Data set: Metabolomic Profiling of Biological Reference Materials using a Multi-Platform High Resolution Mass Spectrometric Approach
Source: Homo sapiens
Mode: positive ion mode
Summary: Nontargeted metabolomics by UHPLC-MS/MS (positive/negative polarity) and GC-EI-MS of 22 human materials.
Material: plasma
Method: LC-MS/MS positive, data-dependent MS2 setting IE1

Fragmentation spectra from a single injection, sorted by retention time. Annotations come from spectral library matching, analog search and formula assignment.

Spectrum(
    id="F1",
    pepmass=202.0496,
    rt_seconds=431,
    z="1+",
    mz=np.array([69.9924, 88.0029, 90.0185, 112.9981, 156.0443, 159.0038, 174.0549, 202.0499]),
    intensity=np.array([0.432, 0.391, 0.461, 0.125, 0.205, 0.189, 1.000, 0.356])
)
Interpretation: The ion is C11H8NO3+.
Fragment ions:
- 69.9924: C2NO2+ loss of C9H8O
- 88.0029: C2H2NO3+ loss of C9H6
- 156.0443: C10H6NO+ loss of CH2O2
- 174.0549: C10H8NO2+ loss of CO
- 202.0499: precursor

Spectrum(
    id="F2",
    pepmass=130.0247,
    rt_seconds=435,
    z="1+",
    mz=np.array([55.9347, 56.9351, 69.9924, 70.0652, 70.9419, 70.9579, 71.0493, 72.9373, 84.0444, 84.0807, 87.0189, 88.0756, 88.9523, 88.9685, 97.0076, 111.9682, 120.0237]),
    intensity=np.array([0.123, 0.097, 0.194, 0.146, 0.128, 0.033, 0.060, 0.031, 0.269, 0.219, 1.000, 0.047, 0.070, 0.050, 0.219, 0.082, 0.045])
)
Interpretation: C3H4N3O3+; most likely C3H3N3O3 as [M+H]+. No structure assigned.
Fragment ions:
- 69.9924: C2NO2+ loss of CH4N2O
- 87.0189: C2H3N2O2+ loss of HNCO
Ranked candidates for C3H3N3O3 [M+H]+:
- 42% Cyanuric acid, Oc1nc(O)nc(O)n1
- 58% none of these

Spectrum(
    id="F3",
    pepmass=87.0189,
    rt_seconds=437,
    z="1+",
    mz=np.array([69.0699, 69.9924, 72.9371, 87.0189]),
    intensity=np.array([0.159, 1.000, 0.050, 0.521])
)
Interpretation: The ion is C2H3N2O2+. Possibly formed in the source.
Fragment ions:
- 69.9924: C2NO2+ loss of NH3
- 87.0189: precursor

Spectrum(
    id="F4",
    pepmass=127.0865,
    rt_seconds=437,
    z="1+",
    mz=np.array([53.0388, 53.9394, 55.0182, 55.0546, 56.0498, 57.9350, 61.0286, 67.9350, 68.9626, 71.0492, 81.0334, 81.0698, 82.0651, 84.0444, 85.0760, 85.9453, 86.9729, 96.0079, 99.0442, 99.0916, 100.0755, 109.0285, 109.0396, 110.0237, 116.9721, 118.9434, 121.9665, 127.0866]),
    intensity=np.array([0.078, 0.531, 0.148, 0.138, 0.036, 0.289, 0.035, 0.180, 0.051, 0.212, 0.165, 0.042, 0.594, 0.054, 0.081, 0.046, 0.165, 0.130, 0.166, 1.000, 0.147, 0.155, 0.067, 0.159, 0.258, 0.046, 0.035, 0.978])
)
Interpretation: The ion is C6H11N2O+.
Fragment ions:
- 53.0388: C4H5+ loss of C2H6N2O
- 55.0182: C3H3O+ loss of C3H8N2
- 55.0546: C4H7+ loss of C2H4N2O
- 71.0492: C4H7O+ loss of C2H4N2
- 81.0334: C5H5O+ loss of CH6N2
- 82.0651: C5H8N+ loss of CH3NO
- 84.0444: C4H6NO+ loss of C2H5N
- 85.0760: C4H9N2+ loss of C2H2O
- 99.0916: C5H11N2+ loss of CO
- 100.0755: C5H10NO+ loss of HCN
- 127.0866: precursor

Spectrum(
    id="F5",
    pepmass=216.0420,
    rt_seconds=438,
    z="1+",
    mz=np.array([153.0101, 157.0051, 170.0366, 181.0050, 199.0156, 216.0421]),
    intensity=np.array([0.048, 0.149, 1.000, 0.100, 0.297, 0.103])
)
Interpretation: 3-Chlorotyrosine, C9H10ClNO3, [M+H]+, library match (level 2). SMILES NC(Cc1ccc(O)c(Cl)c1)C(=O)O.
Fragment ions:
- 153.0101: C8H6ClO+ loss of CH5NO2
- 157.0051: C7H6ClO2+ loss of C2H5NO
- 170.0366: C8H9ClNO+ loss of CH2O2
- 181.0050: C9H6ClO2+ loss of H2O + NH3
- 199.0156: C9H8ClO3+ loss of NH3
- 216.0421: precursor

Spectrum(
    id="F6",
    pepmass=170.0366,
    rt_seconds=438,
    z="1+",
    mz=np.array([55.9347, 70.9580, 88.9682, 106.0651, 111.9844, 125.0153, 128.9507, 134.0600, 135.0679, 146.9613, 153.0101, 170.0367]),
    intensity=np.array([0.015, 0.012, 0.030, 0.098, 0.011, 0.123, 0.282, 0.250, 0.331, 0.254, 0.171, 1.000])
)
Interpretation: The ion is C8H9ClNO+. Possibly formed in the source.
Fragment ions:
- 106.0651: C7H8N+ loss of CHClO
- 125.0153: C7H6Cl+ loss of CH3NO
- 134.0600: C8H8NO+ loss of HCl
- 135.0679: C8H9NO+•
- 153.0101: C8H6ClO+ loss of NH3
- 170.0367: precursor

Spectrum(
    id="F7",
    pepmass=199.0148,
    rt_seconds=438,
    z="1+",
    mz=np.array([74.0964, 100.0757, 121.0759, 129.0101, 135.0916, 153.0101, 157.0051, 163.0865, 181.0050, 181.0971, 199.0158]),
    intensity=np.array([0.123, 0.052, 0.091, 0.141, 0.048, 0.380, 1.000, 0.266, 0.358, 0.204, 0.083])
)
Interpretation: The ion is C9H8ClO3+.
Fragment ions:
- 129.0101: C6H6ClO+ loss of C3H2O2
- 153.0101: C8H6ClO+ loss of CH2O2
- 157.0051: C7H6ClO2+ loss of C2H2O
- 181.0050: C9H6ClO2+ loss of H2O
- 199.0158: precursor

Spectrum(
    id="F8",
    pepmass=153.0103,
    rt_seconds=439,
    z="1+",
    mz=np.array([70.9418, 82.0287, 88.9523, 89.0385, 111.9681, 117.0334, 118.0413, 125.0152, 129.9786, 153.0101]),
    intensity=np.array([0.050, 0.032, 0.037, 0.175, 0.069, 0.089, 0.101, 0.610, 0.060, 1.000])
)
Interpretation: The ion is C8H6ClO+.
Fragment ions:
- 89.0385: C7H5+ loss of CHClO
- 117.0334: C8H5O+ loss of HCl
- 118.0413: C8H6O+•
- 125.0152: C7H6Cl+ loss of CO
- 153.0101: precursor
Ranked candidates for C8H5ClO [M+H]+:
- 5% 2-chloro-5-ethynylphenol, C#Cc1ccc(Cl)c(O)c1
- 5% 5-chloro-1-benzofuran, Clc1ccc2occc2c1
- 90% none of these

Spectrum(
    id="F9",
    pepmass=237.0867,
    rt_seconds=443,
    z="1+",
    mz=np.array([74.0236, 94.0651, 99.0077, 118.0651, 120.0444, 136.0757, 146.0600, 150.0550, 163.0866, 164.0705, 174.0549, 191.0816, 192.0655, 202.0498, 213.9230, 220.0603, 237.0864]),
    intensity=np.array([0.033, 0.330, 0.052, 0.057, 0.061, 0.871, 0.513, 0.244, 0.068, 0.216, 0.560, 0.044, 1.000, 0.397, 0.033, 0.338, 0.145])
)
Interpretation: [M+H]+ of Formylkynurenine (C11H12N2O4); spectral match. NC(CC(=O)c1ccccc1NC=O)C(=O)O.
Fragment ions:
- 74.0236: C2H4NO2+ loss of C9H9NO2
- 94.0651: C6H8N+ loss of C5H5NO4
- 99.0077: C4H3O3+ loss of C7H10N2O
- 118.0651: C8H8N+ loss of C3H5NO4
- 120.0444: C7H6NO+ (piece *c1ccccc1NC=O)
- 136.0757: C8H10NO+ loss of C3H3NO3
- 146.0600: C9H8NO+ loss of C2H5NO3
- 150.0550: C8H8NO2+ (piece *C(=O)c1ccccc1NC=O)
- 163.0866: C9H11N2O+ loss of C2H2O3
- 164.0705: C9H10NO2+ (piece *CC(=O)c1ccccc1NC=O)
- 174.0549: C10H8NO2+ loss of CH5NO2
- 191.0816: C10H11N2O2+ loss of CH2O2
- 192.0655: C10H10NO3+ loss of CH3NO
- 202.0498: C11H8NO3+ loss of H2O + NH3
- 220.0603: C11H10NO4+ loss of NH3
- 237.0864: precursor

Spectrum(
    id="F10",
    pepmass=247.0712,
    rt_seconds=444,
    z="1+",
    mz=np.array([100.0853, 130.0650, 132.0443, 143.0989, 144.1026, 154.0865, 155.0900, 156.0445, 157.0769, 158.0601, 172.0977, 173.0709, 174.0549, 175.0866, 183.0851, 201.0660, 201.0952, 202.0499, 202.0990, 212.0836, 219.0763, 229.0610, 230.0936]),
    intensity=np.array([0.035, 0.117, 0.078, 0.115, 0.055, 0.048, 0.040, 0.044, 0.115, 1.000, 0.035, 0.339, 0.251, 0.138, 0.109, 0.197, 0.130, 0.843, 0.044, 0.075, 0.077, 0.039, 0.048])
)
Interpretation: C12H11N2O4+; most likely C12H10N2O4 as [M+H]+. No structure assigned.
Fragment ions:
- 130.0650: C9H8N+ loss of C3H3NO4
- 132.0443: C8H6NO+ loss of C4H5NO3
- 156.0445: C10H6NO+ loss of C2H5NO3
- 157.0769: C10H9N2+ loss of C2H2O4
- 158.0601: C10H8NO+ loss of C2H3NO3
- 173.0709: C10H9N2O+ loss of C2H2O3
- 174.0549: C10H8NO2+ loss of C2H3NO2
- 175.0866: C10H11N2O+ loss of C2O3
- 201.0660: C11H9N2O2+ loss of CH2O2
- 202.0499: C11H8NO3+ loss of CH3NO
- 219.0763: C11H11N2O3+ loss of CO
Ranked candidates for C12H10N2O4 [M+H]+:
- 15% O=C1NC2(C(=O)O)CCC(=O)N2c2ccccc21
- 85% none of these

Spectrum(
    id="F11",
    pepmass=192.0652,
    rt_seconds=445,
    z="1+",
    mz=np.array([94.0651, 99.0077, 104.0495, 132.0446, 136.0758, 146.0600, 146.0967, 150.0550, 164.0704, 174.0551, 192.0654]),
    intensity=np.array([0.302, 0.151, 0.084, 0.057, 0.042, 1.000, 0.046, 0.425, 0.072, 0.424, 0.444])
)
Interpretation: The ion is C10H10NO3+. Possibly formed in the source.
Fragment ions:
- 94.0651: C6H8N+ loss of C4H2O3
- 99.0077: C4H3O3+ loss of C6H7N
- 104.0495: C7H6N+ loss of C3H4O3
- 132.0446: C8H6NO+ loss of C2H4O2
- 136.0758: C8H10NO+ loss of C2O2
- 146.0600: C9H8NO+ loss of CH2O2
- 150.0550: C8H8NO2+ loss of C2H2O
- 164.0704: C9H10NO2+ loss of CO
- 174.0551: C10H8NO2+ loss of H2O
- 192.0654: precursor

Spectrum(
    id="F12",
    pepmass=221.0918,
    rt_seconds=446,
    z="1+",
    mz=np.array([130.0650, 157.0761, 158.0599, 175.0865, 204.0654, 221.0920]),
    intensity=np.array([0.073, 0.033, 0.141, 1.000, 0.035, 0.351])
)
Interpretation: C11H13N2O3+; most likely C11H12N2O3 as [M+H]+. No structure assigned. Class: Indoles and derivatives.
Fragment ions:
- 130.0650: C9H8N+ loss of C2H5NO3
- 158.0599: C10H8NO+ loss of CH5NO2
- 175.0865: C10H11N2O+ loss of CH2O2
- 221.0920: precursor
Ranked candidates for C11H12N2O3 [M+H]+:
- 59% Oxindolylalanine, NC(CC1C(=O)Nc2ccccc21)C(=O)O
- 4% O=C(O)C1CC2c3ccccc3NOC2N1
- 4% 2-(3-amino-2-oxo-3,4-dihydro-1H-quinolin-4-yl)acetic acid, NC1C(=O)Nc2ccccc2C1CC(=O)O
- 3% O=C(O)C1CC2(O)c3ccccc3NC2N1
- 30% none of these

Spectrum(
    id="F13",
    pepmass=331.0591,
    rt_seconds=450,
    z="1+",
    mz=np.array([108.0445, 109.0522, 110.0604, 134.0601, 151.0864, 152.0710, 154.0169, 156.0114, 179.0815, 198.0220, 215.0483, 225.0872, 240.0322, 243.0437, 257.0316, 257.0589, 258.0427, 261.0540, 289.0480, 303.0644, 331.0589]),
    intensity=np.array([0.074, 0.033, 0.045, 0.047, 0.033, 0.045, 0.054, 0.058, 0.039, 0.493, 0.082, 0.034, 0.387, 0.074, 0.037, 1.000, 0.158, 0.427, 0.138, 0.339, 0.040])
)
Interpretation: C12H15N2O7S+; most likely C12H14N2O7S as [M+H]+. No structure assigned.
Fragment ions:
- 108.0445: C6H6NO+
- 110.0604: C6H8NO+
- 134.0601: C8H8NO+ loss of C4H7NO6S
- 152.0710: C8H10NO2+ loss of C4H5NO5S
- 154.0169: C3H8NO4S+ loss of C9H7NO3
- 156.0114: C6H6NO2S+ loss of C6H9NO5
- 198.0220: C8H8NO3S+ loss of C4H7NO4
- 215.0483: C8H11N2O3S+ loss of C4H4O4
- 240.0322: C10H10NO4S+ loss of C2H5NO3
- 243.0437: C9H11N2O4S+ loss of C3H4O3
- 257.0589: C10H13N2O4S+ loss of C2H2O3
- 258.0427: C10H12NO5S+ loss of C2H3NO2
- 261.0540: C9H13N2O5S+ loss of C3H2O2
- 289.0480: C10H13N2O6S+ loss of C2H2O
- 303.0644: C11H15N2O6S+ loss of CO
- 331.0589: precursor
Ranked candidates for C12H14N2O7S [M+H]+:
- 14% CC(=O)Nc1ccc(O)c(S(=O)(=O)CC(NC=O)C(=O)O)c1 (in silico)
- 86% none of these

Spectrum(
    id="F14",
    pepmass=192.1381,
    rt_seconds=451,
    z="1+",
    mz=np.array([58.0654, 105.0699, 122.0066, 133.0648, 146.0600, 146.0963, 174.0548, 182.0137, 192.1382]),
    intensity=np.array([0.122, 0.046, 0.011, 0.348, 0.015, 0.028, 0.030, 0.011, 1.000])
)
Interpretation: The ion is C12H18NO+.
Fragment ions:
- 58.0654: C3H8N+ loss of C9H10O
- 105.0699: C8H9+ loss of C4H9NO
- 133.0648: C9H9O+ loss of C3H9N
- 146.0963: C10H12N+ loss of C2H6O
- 192.1382: precursor
Ranked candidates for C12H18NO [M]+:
- 30% (4-acetylphenyl)methyl-trimethylazanium, CC(=O)c1ccc(C[N+](C)(C)C)cc1
- 70% none of these

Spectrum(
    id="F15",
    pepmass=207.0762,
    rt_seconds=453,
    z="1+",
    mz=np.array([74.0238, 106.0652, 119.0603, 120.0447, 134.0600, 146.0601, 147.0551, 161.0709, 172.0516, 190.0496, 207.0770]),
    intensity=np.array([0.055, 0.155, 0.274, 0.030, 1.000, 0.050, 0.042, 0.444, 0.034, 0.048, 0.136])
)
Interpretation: C10H11N2O3+; most likely C10H10N2O3 as [M+H]+. No structure assigned.
Fragment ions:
- 74.0238: C2H4NO2+ loss of C8H7NO
- 106.0652: C7H8N+ loss of C3H3NO3
- 119.0603: C7H7N2+ loss of C3H4O3
- 134.0600: C8H8NO+ loss of C2H3NO2
- 146.0601: C9H8NO+ loss of CH3NO2
- 147.0551: C8H7N2O+ loss of C2H4O2
- 161.0709: C9H9N2O+ loss of CH2O2
- 190.0496: C10H8NO3+ loss of NH3
- 207.0770: precursor
Ranked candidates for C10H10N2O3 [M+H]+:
- 50% 2-amino-3-(2,1-benzoxazol-3-yl)propanoic acid, NC(Cc1onc2ccccc12)C(=O)O
- 50% none of these

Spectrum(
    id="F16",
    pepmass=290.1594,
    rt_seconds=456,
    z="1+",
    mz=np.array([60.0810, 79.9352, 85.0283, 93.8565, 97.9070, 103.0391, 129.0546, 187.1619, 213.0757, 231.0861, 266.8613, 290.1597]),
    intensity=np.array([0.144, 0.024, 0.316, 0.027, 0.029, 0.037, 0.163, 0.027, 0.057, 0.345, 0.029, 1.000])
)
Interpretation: [M+H]+ of CAR 6:1;O2, C13H23NO6 (rule-based lipid annotation).
Fragment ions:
- 60.0810: C3H10N+
- 85.0283: C4H5O2+
- 103.0391: C4H7O3+ loss of C9H17NO3
- 129.0546: C6H9O3+ loss of C7H15NO3
- 213.0757: C10H13O5+ loss of C3H11NO
- 231.0861: C10H15O6+ loss of C3H9N
- 290.1597: precursor

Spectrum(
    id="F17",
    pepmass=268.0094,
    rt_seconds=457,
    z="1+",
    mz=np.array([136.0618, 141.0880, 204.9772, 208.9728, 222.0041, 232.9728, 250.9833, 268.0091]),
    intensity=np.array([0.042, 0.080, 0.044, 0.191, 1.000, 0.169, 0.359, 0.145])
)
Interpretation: Ion C11H10NO3S2+; neutral C11H9NO3S2, RDBE 8; structure open.
Fragment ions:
- 208.9728: C9H5O2S2+ loss of C2H5NO
- 222.0041: C10H8NOS2+ loss of CH2O2
- 250.9833: C11H7O3S2+ loss of NH3
- 268.0091: precursor

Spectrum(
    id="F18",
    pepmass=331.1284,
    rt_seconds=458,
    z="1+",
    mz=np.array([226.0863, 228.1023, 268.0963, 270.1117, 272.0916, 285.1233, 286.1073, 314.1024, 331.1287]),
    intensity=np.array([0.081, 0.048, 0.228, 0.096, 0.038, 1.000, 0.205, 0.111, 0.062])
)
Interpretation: C17H19N2O5+; most likely C17H18N2O5 as [M+H]+. No structure assigned.
Fragment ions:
- 226.0863: C14H12NO2+ loss of C3H7NO3
- 228.1023: C14H14NO2+ loss of C3H5NO3
- 268.0963: C16H14NO3+ loss of CH5NO2
- 270.1117: C16H16NO3+ loss of CH3NO2
- 285.1233: C16H17N2O3+ loss of CH2O2
- 286.1073: C16H16NO4+ loss of CH3NO
- 314.1024: C17H16NO5+ loss of NH3
- 331.1287: precursor

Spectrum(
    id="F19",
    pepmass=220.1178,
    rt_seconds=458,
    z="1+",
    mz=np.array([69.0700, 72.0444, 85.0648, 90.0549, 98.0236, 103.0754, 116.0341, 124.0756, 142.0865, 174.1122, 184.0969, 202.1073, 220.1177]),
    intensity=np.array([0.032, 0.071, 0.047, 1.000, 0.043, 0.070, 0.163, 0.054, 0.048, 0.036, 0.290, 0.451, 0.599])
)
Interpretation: pantothenic acid, C9H17NO5, [M+H]+, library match (level 2). SMILES C(O)(C(=O)NCCC(=O)O)C(C)(C)CO.
Fragment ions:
- 69.0700: C5H9+ loss of C4H9NO5
- 72.0444: C3H6NO+ loss of C6H12O4
- 85.0648: C5H9O+ loss of C4H9NO4
- 90.0549: C3H8NO2+ loss of C6H10O3
- 98.0236: C4H4NO2+ loss of C5H14O3
- 103.0754: C5H11O2+ (piece *C(O)C(C)(C)CO)
- 116.0341: C4H6NO3+ (piece *C(=O)NCCC(=O)O)
- 124.0756: C7H10NO+ loss of C2H8O4
- 142.0865: C7H12NO2+ loss of C2H6O3
- 174.1122: C8H16NO3+ loss of CH2O2
- 184.0969: C9H14NO3+ loss of 2 H2O
- 202.1073: C9H16NO4+ loss of H2O
- 220.1177: precursor

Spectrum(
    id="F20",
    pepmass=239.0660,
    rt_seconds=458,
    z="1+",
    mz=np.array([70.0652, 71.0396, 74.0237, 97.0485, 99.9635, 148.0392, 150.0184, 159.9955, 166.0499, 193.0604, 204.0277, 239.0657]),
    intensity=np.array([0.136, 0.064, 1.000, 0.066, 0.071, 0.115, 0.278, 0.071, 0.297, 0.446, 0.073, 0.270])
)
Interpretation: C10H11N2O5+; most likely C10H10N2O5 as [M+H]+. No structure assigned.
Fragment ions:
- 70.0652: C4H8N+ loss of C6H3NO5
- 74.0237: C2H4NO2+ loss of C8H7NO3
- 148.0392: C8H6NO2+ loss of C2H5NO3
- 150.0184: C7H4NO3+ loss of C3H7NO2
- 166.0499: C8H8NO3+ loss of C2H3NO2
- 193.0604: C9H9N2O3+ loss of CH2O2
- 239.0657: precursor
Ranked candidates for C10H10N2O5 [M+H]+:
- 41% 2-amino-4-(2-nitrophenyl)-4-oxobutanoic acid, NC(CC(=O)c1ccccc1[N+](=O)[O-])C(=O)O
- 19% 2-amino-4-(3-nitrophenyl)-4-oxobutanoic acid, NC(CC(=O)c1cccc([N+](=O)[O-])c1)C(=O)O
- 40% none of these

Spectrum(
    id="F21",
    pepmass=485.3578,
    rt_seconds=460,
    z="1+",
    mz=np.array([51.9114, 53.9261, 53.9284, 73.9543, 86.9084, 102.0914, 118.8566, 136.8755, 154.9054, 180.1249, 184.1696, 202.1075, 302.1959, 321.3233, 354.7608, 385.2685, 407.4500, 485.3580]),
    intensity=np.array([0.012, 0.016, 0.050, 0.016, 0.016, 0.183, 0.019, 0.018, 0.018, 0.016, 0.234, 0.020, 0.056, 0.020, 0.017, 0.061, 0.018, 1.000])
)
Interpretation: C26H49N2O6+; most likely C26H48N2O6 as [M+H]+. No structure assigned.
Fragment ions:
- 102.0914: C5H12NO+
- 184.1696: C11H22NO+
- 202.1075: C9H16NO4+
- 302.1959: C15H28NO5+ loss of C11H21NO
- 385.2685: C20H37N2O5+ loss of C6H12O
- 485.3580: precursor
Ranked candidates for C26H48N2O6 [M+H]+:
- 49% CC1(C)CC(OC(=O)CCC(=O)OC2CC(C)(C)N(CCO)C(C)(C)C2)CC(C)(C)N1CCO
- 5% CCON1C(C)(C)CC(OC(=O)CCC(=O)OC2CC(C)(C)N(OCC)C(C)(C)C2)CC1(C)C
- 46% none of these

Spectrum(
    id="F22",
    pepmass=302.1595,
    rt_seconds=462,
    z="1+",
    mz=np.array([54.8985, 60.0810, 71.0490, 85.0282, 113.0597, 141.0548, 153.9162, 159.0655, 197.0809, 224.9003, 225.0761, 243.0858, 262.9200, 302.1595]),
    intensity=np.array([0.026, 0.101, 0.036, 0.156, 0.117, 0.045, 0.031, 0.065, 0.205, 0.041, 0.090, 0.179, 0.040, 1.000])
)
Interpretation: Lipid: CAR 7:2;O2 (C14H23NO6, [M+H]+).
Fragment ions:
- 60.0810: C3H10N+
- 71.0490: C4H7O+
- 85.0282: C4H5O2+
- 113.0597: C6H9O2+ loss of C8H15NO4
- 141.0548: C7H9O3+ loss of C7H15NO3
- 159.0655: C7H11O4+ loss of C7H13NO2
- 197.0809: C10H13O4+ loss of C4H11NO2
- 225.0761: C11H13O5+ loss of C3H11NO
- 243.0858: C11H15O6+ loss of C3H9N
- 302.1595: precursor
